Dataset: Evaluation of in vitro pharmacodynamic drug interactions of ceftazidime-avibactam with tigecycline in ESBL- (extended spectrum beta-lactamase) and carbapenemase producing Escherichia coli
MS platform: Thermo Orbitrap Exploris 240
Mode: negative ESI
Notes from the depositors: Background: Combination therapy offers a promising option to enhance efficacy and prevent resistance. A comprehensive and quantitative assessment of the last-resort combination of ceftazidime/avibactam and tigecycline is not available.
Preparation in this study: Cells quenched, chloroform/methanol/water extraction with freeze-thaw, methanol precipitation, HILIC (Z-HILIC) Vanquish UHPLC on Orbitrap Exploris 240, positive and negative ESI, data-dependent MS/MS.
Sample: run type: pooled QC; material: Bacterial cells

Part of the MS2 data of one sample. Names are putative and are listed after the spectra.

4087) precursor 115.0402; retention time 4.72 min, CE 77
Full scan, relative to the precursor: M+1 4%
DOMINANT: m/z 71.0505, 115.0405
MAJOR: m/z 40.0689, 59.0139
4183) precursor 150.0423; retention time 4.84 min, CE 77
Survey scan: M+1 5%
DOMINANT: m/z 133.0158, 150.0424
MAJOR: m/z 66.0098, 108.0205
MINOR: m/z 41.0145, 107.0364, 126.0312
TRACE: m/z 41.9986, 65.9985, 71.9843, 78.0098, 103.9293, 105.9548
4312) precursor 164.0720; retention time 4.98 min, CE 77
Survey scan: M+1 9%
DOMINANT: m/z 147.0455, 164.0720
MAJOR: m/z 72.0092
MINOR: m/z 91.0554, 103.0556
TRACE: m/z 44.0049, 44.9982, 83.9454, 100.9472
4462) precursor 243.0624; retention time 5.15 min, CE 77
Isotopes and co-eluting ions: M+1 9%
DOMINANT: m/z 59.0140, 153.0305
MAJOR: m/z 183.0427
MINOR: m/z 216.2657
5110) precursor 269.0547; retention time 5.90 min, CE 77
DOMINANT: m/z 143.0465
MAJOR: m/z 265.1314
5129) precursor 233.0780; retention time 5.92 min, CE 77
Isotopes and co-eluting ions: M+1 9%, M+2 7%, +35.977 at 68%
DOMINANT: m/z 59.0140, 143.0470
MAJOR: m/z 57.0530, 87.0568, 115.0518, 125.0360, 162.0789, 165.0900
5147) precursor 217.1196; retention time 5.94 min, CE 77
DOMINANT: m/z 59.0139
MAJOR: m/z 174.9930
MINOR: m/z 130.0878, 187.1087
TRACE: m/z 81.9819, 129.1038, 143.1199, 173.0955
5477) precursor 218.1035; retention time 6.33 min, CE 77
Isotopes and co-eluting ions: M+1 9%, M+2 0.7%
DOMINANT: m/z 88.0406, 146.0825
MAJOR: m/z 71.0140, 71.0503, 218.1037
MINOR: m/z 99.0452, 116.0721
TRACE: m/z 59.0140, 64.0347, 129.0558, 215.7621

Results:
4087 (115.0402): C5H7O3-; most likely C5H8O3 as [M-H]-. No structure assigned. Confidence 0.90.
Candidates for C5H8O3 [M-H]-, with the chance of each: 5-oxopentanoate, O=CCCCC(=O)O 0.34; 3-Oxopentanoic acid, CCC(=O)CC(=O)O 0.09; something else 0.57
Assigned peaks: m/z 59.0139 C2H3O2-; m/z 71.0505 C4H7O-; m/z 115.0405 C5H7O3- (precursor)
4183 (150.0423): [M-H]- of guanine (C5H5N5O); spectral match. Nc1nc(=O)c2[nH]cnc2[nH]1. Class: Imidazopyrimidines.
Assigned peaks: m/z 78.0098 C3N3-; m/z 107.0364 C4H3N4-; m/z 108.0205 C4H2N3O-; m/z 150.0424 C5H4N5O- (precursor)
4312 (164.0720): The ion is C9H10NO2-. Class: Carboxylic acids and derivatives.
Assigned peaks: m/z 72.0092 C2H2NO2-; m/z 91.0554 C7H7-; m/z 103.0556 C8H7-; m/z 147.0455 C9H7O2-; m/z 164.0720 C9H10NO2- (precursor)
4462 (243.0624): The ion is C9H11N2O6-. Confidence 1.00.
Assigned peaks: m/z 59.0140 C2H3O2-; m/z 153.0305 C6H5N2O3-
5110 (269.0547): The ion is C8H14ClN2O6-. Another ion of the same compound would help confirm this. Confidence 0.96.
Assigned peaks: m/z 143.0465 C5H7N2O3-
5129 (233.0780): The ion is C8H13N2O6-. Confidence 0.99.
Assigned peaks: m/z 59.0140 C2H3O2-; m/z 87.0568 C3H7N2O-; m/z 115.0518 C4H7N2O2-; m/z 125.0360 C5H5N2O2-; m/z 143.0470 C5H7N2O3-
5147 (217.1196): The ion is C9H17N2O4-.
Assigned peaks: m/z 59.0139 C2H3O2-; m/z 130.0878 C6H12NO2-; m/z 187.1087 C8H15N2O3-
5477 (218.1035): Putatively pantothenic acid (C9H17NO5, [M-H]-): CC(C)(CO)C(O)C(=O)NCCC(=O)O.
Assigned peaks: m/z 59.0140 C2H3O2- acetate or sugar cross-ring ion; m/z 71.0140 C3H3O2-; m/z 71.0503 C4H7O- (piece *C(C)(C)CO); m/z 88.0406 C3H6NO2-; m/z 99.0452 C5H7O2-; m/z 116.0721 C5H10NO2-; m/z 129.0558 C6H9O3- (piece *C(=O)C(O)C(C)(C)CO); m/z 146.0825 C6H12NO3- (piece *NC(=O)C(O)C(C)(C)CO); m/z 218.1037 C9H16NO5- (precursor)
